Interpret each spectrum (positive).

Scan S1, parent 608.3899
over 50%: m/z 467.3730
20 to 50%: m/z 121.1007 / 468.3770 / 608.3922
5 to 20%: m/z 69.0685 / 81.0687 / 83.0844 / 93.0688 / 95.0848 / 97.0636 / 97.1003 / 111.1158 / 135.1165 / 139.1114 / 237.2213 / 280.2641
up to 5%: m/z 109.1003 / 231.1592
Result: The ion is C30H59NO9P+. Class: Glycerophospholipids. Estimated probability 0.95. RT 788 s.
Assigned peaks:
608.3922 precursor
467.3730 C28H51O5+ (loss of C2H8NO4P)
237.2213 C16H29O+
231.1592 C12H23O4+
139.1114 C9H15O+
135.1165 C10H15+
111.1158 C8H15+
109.1003 C8H13+
97.1003 C7H13+
97.0636 C6H9O+
95.0848 C7H11+
93.0688 C7H9+
83.0844 C6H11+
81.0687 C6H9+

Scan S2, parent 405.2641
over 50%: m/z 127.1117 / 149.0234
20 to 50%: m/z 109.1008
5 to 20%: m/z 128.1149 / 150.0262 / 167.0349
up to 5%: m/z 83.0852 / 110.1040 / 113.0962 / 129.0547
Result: Likely formula C24H36O5 ([M+H]+, ion C24H37O5+). Estimated probability 0.96. RT 942 s.
Assigned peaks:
149.0234 C8H5O3+
127.1117 C8H15O+
109.1008 C8H13+

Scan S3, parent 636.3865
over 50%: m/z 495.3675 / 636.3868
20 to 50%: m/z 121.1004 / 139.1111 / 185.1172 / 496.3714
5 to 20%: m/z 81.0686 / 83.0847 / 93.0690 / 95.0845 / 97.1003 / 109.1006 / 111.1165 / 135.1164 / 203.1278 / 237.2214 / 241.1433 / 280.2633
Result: The ion is C31H59NO10P+. Class: Glycerophospholipids. Estimated probability 0.94. RT 798 s.
Assigned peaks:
636.3868 precursor
495.3675 C29H51O6+ (loss of C2H8NO4P)
280.2633 C18H34NO+
241.1433 C13H21O4+
237.2214 C16H29O+
203.1278 C10H19O4+
185.1172 C10H17O3+
139.1111 C9H15O+
135.1164 C10H15+
111.1165 C8H15+
109.1006 C8H13+
97.1003 C7H13+
95.0845 C7H11+
93.0690 C7H9+
83.0847 C6H11+
81.0686 C6H9+

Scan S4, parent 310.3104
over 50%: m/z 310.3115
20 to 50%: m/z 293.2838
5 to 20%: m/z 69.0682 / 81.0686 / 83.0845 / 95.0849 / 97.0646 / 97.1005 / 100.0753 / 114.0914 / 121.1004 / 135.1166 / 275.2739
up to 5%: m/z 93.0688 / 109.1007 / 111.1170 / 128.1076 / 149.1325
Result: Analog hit: a known compound | NCCCCCCCCCCCCCCCC(=O)C1CCCCC1 | [M+H]+ | delta -28.0313 | -C2H4. Formula C20H39NO, [M+H]+. Probably C2H4 fewer (chain two carbons shorter); the site is not known. The link is tentative. RT 1047 s.
Assigned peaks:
310.3115 precursor
293.2838 C20H37O+ (loss of NH3)
149.1325 C11H17+ (loss of C9H23NO)
135.1166 C10H15+ (loss of C10H25NO)
114.0914 C6H12NO+ (loss of C14H28)
111.1170 C8H15+ (loss of C12H25NO)
109.1007 C8H13+
100.0753 C5H10NO+
97.1005 C7H13+
97.0646 C6H9O+
95.0849 C7H11+
93.0688 C7H9+
83.0845 C6H11+
81.0686 C6H9+

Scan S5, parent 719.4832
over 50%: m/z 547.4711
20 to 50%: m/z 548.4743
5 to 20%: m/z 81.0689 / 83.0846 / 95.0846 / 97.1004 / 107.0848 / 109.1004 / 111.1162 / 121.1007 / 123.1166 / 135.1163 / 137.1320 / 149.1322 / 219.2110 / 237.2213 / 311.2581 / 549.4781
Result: Likely formula C38H71O10P ([M+H]+, ion C38H72O10P+). Class: Glycerophospholipids. Estimated probability 0.95. RT 1076 s.
Assigned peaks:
547.4711 C35H63O4+ (loss of C3H9O6P)
311.2581 C19H35O3+
237.2213 C16H29O+
149.1322 C11H17+
137.1320 C10H17+
135.1163 C10H15+
123.1166 C9H15+
111.1162 C8H15+
109.1004 C8H13+
107.0848 C8H11+
97.1004 C7H13+
95.0846 C7H11+
83.0846 C6H11+
81.0689 C6H9+

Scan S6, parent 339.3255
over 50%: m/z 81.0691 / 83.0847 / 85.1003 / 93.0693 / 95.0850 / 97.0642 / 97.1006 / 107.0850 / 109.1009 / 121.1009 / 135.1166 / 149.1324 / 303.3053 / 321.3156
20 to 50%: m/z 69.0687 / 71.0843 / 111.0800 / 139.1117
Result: The ion is C22H43O2+. Class: Fatty Acyls. Estimated probability 1.00. RT 1017 s.
Assigned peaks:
149.1324 C11H17+ (loss of C11H26O2)
139.1117 C9H15O+
135.1166 C10H15+
111.0800 C7H11O+
109.1009 C8H13+
107.0850 C8H11+
97.1006 C7H13+
97.0642 C6H9O+
95.0850 C7H11+
93.0693 C7H9+
85.1003 C6H13+
83.0847 C6H11+
81.0691 C6H9+
71.0843 C5H11+
69.0687 C5H9+

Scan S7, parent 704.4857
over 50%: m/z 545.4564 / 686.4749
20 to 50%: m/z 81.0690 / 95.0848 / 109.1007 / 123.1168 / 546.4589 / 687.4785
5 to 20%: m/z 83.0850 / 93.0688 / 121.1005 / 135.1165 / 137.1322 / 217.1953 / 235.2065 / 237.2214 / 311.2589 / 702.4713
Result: C37H71NO9P+ fits the precursor and fragments; [M+H]+ of C37H70NO9P. Structure not assigned. RT 1013 s.
Assigned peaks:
686.4749 C37H69NO8P+ (loss of H2O)
545.4564 C35H61O4+ (loss of C2H10NO5P)
311.2589 C22H33N+•
237.2214 C16H29O+
137.1322 C10H17+
135.1165 C10H15+
123.1168 C9H15+
109.1007 C8H13+
95.0848 C7H11+
93.0688 C7H9+
83.0850 C6H11+
81.0690 C6H9+

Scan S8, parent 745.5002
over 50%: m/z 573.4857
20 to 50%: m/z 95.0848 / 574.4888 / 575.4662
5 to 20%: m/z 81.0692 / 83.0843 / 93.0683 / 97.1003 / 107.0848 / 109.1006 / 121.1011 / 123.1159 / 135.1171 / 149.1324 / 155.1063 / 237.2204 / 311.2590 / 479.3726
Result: Likely formula C40H73O10P ([M+H]+, ion C40H74O10P+). Class: Glycerophospholipids. Estimated probability 0.93. RT 1029 s.
Assigned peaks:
575.4662 C36H63O5+ (loss of C4H11O5P)
573.4857 C37H65O4+ (loss of C3H9O6P)
479.3726 C29H51O5+
237.2204 C16H29O+
155.1063 C9H15O2+
149.1324 C11H17+
135.1171 C10H15+
123.1159 C9H15+
109.1006 C8H13+
107.0848 C8H11+
97.1003 C7H13+
95.0848 C7H11+
83.0843 C6H11+
81.0692 C6H9+

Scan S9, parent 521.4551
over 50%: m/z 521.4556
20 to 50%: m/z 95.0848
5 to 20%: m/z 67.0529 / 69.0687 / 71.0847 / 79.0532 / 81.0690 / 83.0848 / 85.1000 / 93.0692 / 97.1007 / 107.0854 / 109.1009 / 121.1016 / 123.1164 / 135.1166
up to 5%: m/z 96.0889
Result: The ion is C33H61O4+. Class: Glycerolipids. Estimated probability 1.00. RT 1062 s.
Assigned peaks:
521.4556 precursor
135.1166 C10H15+
123.1164 C9H15+
109.1009 C8H13+
107.0854 C8H11+
97.1007 C7H13+
95.0848 C7H11+
93.0692 C7H9+
85.1000 C6H13+
83.0848 C6H11+
81.0690 C6H9+
79.0532 C6H7+
71.0847 C5H11+
69.0687 C5H9+

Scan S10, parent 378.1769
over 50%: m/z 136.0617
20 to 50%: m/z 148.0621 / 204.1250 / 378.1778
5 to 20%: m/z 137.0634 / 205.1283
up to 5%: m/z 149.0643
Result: Likely formula C17H23N5O5 ([M+H]+, ion C17H24N5O5+). Estimated probability 0.99. RT 399 s.
Assigned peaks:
378.1778 precursor
204.1250 C12H16N2O+•
136.0617 C5H6N5+
Possible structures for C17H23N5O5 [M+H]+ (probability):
CC(=O)OCC1OC(n2cnc3c(NCC=C(C)C)ncnc32)C(O)C1O (in silico): 18%
not listed: 82%

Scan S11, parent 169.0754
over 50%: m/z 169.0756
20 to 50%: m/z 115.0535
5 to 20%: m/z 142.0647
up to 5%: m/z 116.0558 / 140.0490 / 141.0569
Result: Neutral formula C11H8N2 ([M+H]+); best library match Norharman, SMILES c1ccc2c(c1)[nH]c1cnccc12. The spectrum does not separate it from Carboline (c1ccc2c(c1)[nH]c1ncccc12). RT 276 s.
Assigned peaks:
169.0756 precursor
142.0647 C10H8N+ (loss of HCN)
140.0490 C10H6N+ (loss of CH3N)
115.0535 C9H7+ (loss of C2H2N2)

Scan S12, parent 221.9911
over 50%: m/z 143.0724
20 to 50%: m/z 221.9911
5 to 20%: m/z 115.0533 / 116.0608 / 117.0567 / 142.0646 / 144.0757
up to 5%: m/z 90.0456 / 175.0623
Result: Likely formula C10H8BrN ([M+H]+, ion C10H9BrN+). Estimated probability 0.96. RT 366 s.
Assigned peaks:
221.9911 precursor
143.0724 C10H9N+•
142.0646 C10H8N+ (loss of HBr)
115.0533 C9H7+ (loss of CH2BrN)

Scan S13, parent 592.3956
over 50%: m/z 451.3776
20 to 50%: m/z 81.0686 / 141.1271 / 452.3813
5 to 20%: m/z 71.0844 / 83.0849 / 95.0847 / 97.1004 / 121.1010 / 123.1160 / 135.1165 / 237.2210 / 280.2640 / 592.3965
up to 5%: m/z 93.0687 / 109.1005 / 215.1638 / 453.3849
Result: [M+H]+ of PE 25:1, C30H58NO8P (rule-based lipid annotation). RT 975 s.
Assigned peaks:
592.3965 precursor
451.3776 C28H51O4+ (loss of C2H8NO4P)
237.2210 C16H29O+
215.1638 C12H23O3+
141.1271 C9H17O+
135.1165 C10H15+
123.1160 C9H15+
109.1005 C8H13+
97.1004 C7H13+
95.0847 C7H11+
93.0687 C7H9+
83.0849 C6H11+
81.0686 C6H9+
71.0844 C5H11+

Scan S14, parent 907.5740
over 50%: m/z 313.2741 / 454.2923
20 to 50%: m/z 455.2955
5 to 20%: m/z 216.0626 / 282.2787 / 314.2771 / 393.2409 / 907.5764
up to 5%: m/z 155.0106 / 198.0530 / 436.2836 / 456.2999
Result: The ion is C42H89N2O14P2+. Class: Glycerophospholipids. Estimated probability 1.00. RT 763 s.
Assigned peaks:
907.5764 precursor
436.2836 C28H38NO3+
282.2787 C18H36NO+
216.0626 C5H15NO6P+

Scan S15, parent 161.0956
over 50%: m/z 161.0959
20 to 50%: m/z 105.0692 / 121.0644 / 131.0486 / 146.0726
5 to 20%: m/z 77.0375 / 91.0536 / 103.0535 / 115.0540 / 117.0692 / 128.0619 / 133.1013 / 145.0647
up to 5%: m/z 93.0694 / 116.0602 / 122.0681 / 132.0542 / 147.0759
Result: The ion is C11H13O+. Estimated probability 1.00. RT 610 s.
Assigned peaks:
161.0959 precursor
146.0726 C10H10O+•
145.0647 C10H9O+ (loss of CH4)
133.1013 C10H13+ (loss of CO)
131.0486 C9H7O+ (loss of C2H6)
128.0619 C10H8+•
121.0644 C8H9O+ (loss of C3H4)
117.0692 C9H9+ (loss of C2H4O)
115.0540 C9H7+ (loss of C2H6O)
105.0692 C8H9+ (loss of C3H4O)
103.0535 C8H7+ (loss of C3H6O)
93.0694 C7H9+ (loss of C4H4O)
91.0536 C7H7+ (loss of C4H6O)
77.0375 C6H5+ (loss of C5H8O)

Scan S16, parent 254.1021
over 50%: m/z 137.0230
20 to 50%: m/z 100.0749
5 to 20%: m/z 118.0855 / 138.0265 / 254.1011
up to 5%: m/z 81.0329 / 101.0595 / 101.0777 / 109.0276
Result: Likely formula C12H15NO5 ([M+H]+, ion C12H16NO5+). Class: Benzene and substituted derivatives. Estimated probability 0.99. RT 341 s.
Assigned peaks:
254.1011 precursor
137.0230 C7H5O3+ (loss of C5H11NO2)
118.0855 C5H12NO2+ (loss of C7H4O3)
109.0276 C6H5O2+ (loss of C6H11NO3)
100.0749 C5H10NO+ (loss of C7H6O4)
81.0329 C5H5O+ (loss of C7H11NO4)
Possible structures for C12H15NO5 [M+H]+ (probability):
5-[(2,3-dihydroxybenzoyl)amino]pentanoic acid, O=C(O)CCCCNC(=O)c1cccc(O)c1O: 18%
not listed: 82%

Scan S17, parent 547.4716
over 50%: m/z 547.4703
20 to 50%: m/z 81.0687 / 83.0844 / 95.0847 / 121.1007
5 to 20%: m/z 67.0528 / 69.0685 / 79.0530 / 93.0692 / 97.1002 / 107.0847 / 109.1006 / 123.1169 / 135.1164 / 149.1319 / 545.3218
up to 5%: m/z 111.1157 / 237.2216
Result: Likely formula C35H64O5 ([M+H-H2O]+, ion C35H63O4+). Class: Glycerolipids. Estimated probability 0.93. RT 1078 s.
Assigned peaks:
547.4703 precursor
149.1319 C11H17+
135.1164 C10H15+
123.1169 C9H15+
111.1157 C8H15+
109.1006 C8H13+
107.0847 C8H11+
97.1002 C7H13+
95.0847 C7H11+
93.0692 C7H9+
83.0844 C6H11+
81.0687 C6H9+
79.0530 C6H7+

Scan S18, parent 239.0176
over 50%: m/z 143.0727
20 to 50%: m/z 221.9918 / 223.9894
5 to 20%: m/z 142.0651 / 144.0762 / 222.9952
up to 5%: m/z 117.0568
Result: Likely formula C10H11BrN2 ([M+H]+, ion C10H12BrN2+). Class: Indoles and derivatives. Estimated probability 0.99. RT 370 s.
Assigned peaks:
143.0727 C10H9N+•

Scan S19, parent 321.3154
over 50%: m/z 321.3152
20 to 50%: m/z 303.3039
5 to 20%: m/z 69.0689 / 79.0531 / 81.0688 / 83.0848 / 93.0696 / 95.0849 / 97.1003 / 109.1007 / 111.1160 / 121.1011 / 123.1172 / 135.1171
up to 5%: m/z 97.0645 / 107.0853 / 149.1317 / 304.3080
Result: The ion is C22H41O+. Class: Fatty Acyls. Estimated probability 1.00. RT 1018 s.
Assigned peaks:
321.3152 precursor
303.3039 C22H39+ (loss of H2O)
149.1317 C11H17+ (loss of C11H24O)
135.1171 C10H15+ (loss of C12H26O)
123.1172 C9H15+ (loss of C13H26O)
111.1160 C8H15+
109.1007 C8H13+
107.0853 C8H11+
97.1003 C7H13+
97.0645 C6H9O+
95.0849 C7H11+
93.0696 C7H9+
83.0848 C6H11+
81.0688 C6H9+
79.0531 C6H7+
69.0689 C5H9+

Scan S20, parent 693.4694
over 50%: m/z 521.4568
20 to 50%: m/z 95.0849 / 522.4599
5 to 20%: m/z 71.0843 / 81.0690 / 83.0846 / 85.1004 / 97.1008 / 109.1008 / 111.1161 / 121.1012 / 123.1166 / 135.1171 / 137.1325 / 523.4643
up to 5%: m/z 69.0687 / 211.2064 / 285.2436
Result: Likely formula C36H69O10P ([M+H]+, ion C36H70O10P+). Class: Glycerophospholipids. Estimated probability 0.96. RT 1065 s.
Assigned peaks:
521.4568 C33H61O4+ (loss of C3H9O6P)
137.1325 C10H17+
135.1171 C10H15+
123.1166 C9H15+
111.1161 C8H15+
109.1008 C8H13+
97.1008 C7H13+
95.0849 C7H11+
85.1004 C6H13+
83.0846 C6H11+
81.0690 C6H9+
71.0843 C5H11+
69.0687 C5H9+

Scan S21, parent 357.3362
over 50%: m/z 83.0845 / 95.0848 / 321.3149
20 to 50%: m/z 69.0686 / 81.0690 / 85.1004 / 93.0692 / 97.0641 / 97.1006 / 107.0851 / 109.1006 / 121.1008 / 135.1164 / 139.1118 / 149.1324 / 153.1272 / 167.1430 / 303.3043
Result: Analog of 16-hydroxypalmitic acid (O=C(O)CCCCCCCCCCCCCCCO); mass difference +84.0939, +C6H12. So [M+H]+ of C22H44O3. Probably C6H12 more (longer chain); the site is not known. The scaffold is a hypothesis. RT 1018 s.
Assigned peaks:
321.3149 C22H41O+ (loss of 2 H2O)
303.3043 C22H39+ (loss of 3 H2O)
167.1430 C11H19O+ (loss of C11H26O2)
153.1272 C10H17O+
149.1324 C11H17+
139.1118 C9H15O+
135.1164 C10H15+
109.1006 C8H13+
107.0851 C8H11+
97.1006 C7H13+
97.0641 C6H9O+
95.0848 C7H11+
93.0692 C7H9+
85.1004 C6H13+
83.0845 C6H11+
81.0690 C6H9+
69.0686 C5H9+

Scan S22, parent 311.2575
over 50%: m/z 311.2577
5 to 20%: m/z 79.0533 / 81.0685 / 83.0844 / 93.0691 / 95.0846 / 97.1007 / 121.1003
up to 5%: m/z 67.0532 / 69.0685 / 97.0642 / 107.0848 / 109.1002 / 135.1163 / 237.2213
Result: The ion is C19H35O3+. Class: Glycerolipids. Estimated probability 1.00. RT 701 s.
Assigned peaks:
311.2577 precursor
237.2213 C16H29O+ (loss of C3H6O2)
135.1163 C10H15+ (loss of C9H20O3)
109.1002 C8H13+
107.0848 C8H11+
97.1007 C7H13+
97.0642 C6H9O+
95.0846 C7H11+
93.0691 C7H9+
83.0844 C6H11+
81.0685 C6H9+
79.0533 C6H7+
67.0532 C5H7+

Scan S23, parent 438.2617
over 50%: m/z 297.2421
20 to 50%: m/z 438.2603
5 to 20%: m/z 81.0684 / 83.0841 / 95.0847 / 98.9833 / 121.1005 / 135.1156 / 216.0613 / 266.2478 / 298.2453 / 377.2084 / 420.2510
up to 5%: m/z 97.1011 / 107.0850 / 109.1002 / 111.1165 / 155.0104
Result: Lipid: LPE 15:1 (C20H40NO7P, [M+H]+). RT 681 s.
Assigned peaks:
438.2603 precursor
420.2510 C20H39NO6P+ (loss of H2O)
377.2084 C18H34O6P+ (loss of C2H7NO)
297.2421 C18H33O3+ (loss of C2H8NO4P)
266.2478 C17H32NO+ (loss of C3H9O6P)
216.0613 C5H15NO6P+
155.0104 C3H8O5P+
135.1156 C10H15+
98.9833 H4O4P+
95.0847 C7H11+

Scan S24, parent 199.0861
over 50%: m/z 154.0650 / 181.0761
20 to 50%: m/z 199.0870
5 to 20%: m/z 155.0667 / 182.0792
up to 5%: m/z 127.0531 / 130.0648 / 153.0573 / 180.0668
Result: Likely formula C12H10N2O ([M+H]+, ion C12H11N2O+). Estimated probability 0.98. RT 286 s.
Assigned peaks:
199.0870 precursor
181.0761 C12H9N2+ (loss of H2O)
154.0650 C11H8N+ (loss of CH3NO)
Possible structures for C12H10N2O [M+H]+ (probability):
OCc1nccc2c1[nH]c1ccccc12: 17%
9H-pyrido[3,4-b]indol-3-ylmethanol, OCc1cc2c(cn1)[nH]c1ccccc12: 6%
not listed: 77%

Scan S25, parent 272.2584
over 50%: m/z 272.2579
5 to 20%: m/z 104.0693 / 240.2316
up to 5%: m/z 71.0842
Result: The ion is C16H34NO2+. Class: Carboxylic acids and derivatives. Estimated probability 1.00. RT 628 s.
Assigned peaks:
272.2579 precursor
240.2316 C15H30NO+ (loss of CH4O)
104.0693 C4H10NO2+ (loss of C12H24)

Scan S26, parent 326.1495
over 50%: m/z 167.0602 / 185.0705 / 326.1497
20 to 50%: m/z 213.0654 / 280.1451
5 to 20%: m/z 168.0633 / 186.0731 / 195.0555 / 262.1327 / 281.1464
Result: Likely formula C18H19N3O3 ([M+H]+, ion C18H20N3O3+). Estimated probability 0.99. RT 686 s.
Assigned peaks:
326.1497 precursor
262.1327 C17H16N3+ (loss of CH2O2 + H2O)
213.0654 C12H9N2O2+ (loss of C6H11NO)
185.0705 C11H9N2O+ (loss of C7H11NO2)
167.0602 C11H7N2+ (loss of C7H13NO3)
Possible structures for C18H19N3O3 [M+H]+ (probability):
CCC(C)C(NC(=O)c1cc2c(cn1)[nH]c1ccccc12)C(=O)O: 12%
CCC(C)C(NC(=O)c1nccc2c1[nH]c1ccccc12)C(=O)O (in silico): 9%
CC(C)CC(NC(=O)c1cc2c(cn1)[nH]c1ccccc12)C(=O)O: 5%
not listed: 74%

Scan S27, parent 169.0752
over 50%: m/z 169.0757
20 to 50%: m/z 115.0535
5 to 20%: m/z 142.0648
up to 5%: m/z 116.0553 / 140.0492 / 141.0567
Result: Level 2: Norharman | C11H8N2 | [M+H]+ | c1ccc2c(c1)[nH]c1cnccc12 Ambiguous: Carboline (c1ccc2c(c1)[nH]c1ncccc12) fits too. Belongs to Organoheterocyclic compounds > Indoles and derivatives. RT 244 s.
Assigned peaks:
169.0757 precursor
142.0648 C10H8N+ (loss of HCN)
140.0492 C10H6N+ (loss of CH3N)
115.0535 C9H7+ (loss of C2H2N2)

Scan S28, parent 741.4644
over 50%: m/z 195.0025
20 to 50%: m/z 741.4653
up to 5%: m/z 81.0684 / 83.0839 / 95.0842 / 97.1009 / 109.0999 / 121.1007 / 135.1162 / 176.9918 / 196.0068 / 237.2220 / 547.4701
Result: Likely formula C38H71O10P ([M+Na]+, ion C38H71NaO10P+). Estimated probability 0.98. RT 1084 s.
Assigned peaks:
741.4653 precursor
195.0025 C3H9NaO6P+
95.0842 C7H11+

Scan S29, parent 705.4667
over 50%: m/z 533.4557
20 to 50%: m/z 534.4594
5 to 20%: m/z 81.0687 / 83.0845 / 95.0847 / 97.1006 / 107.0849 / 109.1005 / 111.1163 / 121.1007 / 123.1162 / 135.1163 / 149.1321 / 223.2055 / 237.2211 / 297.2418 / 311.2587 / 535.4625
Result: Likely formula C37H69O10P ([M+H]+, ion C37H70O10P+). Class: Glycerophospholipids. Estimated probability 0.94. RT 1060 s.
Assigned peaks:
533.4557 C34H61O4+ (loss of C3H9O6P)
297.2418 C18H33O3+
237.2211 C16H29O+
223.2055 C15H27O+
149.1321 C11H17+
135.1163 C10H15+
123.1162 C9H15+
111.1163 C8H15+
109.1005 C8H13+
107.0849 C8H11+
97.1006 C7H13+
95.0847 C7H11+
83.0845 C6H11+
81.0687 C6H9+

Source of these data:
Species: Pseudoalteromonas
Acquired on: impact II
Preparation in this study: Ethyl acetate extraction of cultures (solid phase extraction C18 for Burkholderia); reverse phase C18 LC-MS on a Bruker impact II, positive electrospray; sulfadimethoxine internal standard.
Study design: Reference dataset of bacterial culture extracts contributed to the microbeMASST library. It includes Burkholderia thailandensis isolates grown in culture and Vibrio coralliilyticus and Pseudoalteromonas strains isolated from coral. Culture medium blanks are included.
This injection: extract: dried (lyophilized) material; material: bacterial culture from coral isolate
MassIVE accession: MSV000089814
